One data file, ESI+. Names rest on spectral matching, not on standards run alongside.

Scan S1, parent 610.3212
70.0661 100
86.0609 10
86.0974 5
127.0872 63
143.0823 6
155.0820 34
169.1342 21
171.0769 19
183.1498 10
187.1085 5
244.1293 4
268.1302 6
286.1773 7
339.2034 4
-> Likely formula C27H43N7O9 ([M+H]+, ion C27H44N7O9+). Retention time: 103 s.
Assigned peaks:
70.0661 C4H8N+
86.0609 C4H8NO+
86.0974 C5H12N+
127.0872 C6H11N2O+
143.0823 C6H11N2O2+
155.0820 C7H11N2O2+
169.1342 C9H17N2O+
171.0769 C7H11N2O3+
183.1498 C10H19N2O+
187.1085 C8H15N2O3+
244.1293 C10H18N3O4+
268.1302 C12H18N3O4+
286.1773 C13H24N3O4+

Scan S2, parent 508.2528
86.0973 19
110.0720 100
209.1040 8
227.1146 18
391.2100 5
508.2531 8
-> Likely formula C22H33N7O7 ([M+H]+, ion C22H34N7O7+). Retention time: 105 s.
Assigned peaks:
86.0973 C5H12N+
110.0720 C5H8N3+
209.1040 C9H13N4O2+
227.1146 C9H15N4O3+
391.2100 C18H27N6O4+
508.2531 C22H34N7O7+ (precursor)
Ranked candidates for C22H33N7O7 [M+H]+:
CCC(C)C(NC(=O)CNC(=O)C1CCC(=O)N1)C(=O)NC(Cc1cnc[nH]1)C(=O)NC(C)C(=O)O (in silico), p=0.21
not listed, p=0.79

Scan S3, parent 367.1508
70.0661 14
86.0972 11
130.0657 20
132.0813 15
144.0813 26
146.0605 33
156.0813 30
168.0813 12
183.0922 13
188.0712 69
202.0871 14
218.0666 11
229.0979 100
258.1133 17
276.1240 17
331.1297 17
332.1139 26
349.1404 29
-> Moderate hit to 1-beta-D-Glucopyranosyl-L-tryptophan, NC(Cc1cn(C2OC(CO)C(O)C(O)C2O)c2ccccc12)C(=O)O; C17H22N2O7 as [M+H]+. The formula is firmer than the structure. Retention time: 106 s.
Assigned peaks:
130.0657 C9H8N+
132.0813 C9H10N+
144.0813 C10H10N+
146.0605 C9H8NO+
156.0813 C11H10N+
168.0813 C12H10N+
183.0922 C12H11N2+
188.0712 C11H10NO2+
202.0871 C12H12NO2+
218.0666 C8H12NO6+
229.0979 C13H13N2O2+
258.1133 C15H16NO3+
276.1240 C15H18NO4+ (C2H5NO3 lost)
332.1139 C17H18NO6+ (H2O + NH3 lost)

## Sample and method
Sample origin: Akkermansia muciniphila
Mass spectrometer: Q Exactive
Preparation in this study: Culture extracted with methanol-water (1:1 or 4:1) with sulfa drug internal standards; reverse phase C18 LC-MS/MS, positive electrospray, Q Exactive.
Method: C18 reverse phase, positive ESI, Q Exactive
Time: 6 h
Treatment: no chemical mixture (control)
Extract: methanol-water 1:1
Strain: ATCC BAA-835
Project: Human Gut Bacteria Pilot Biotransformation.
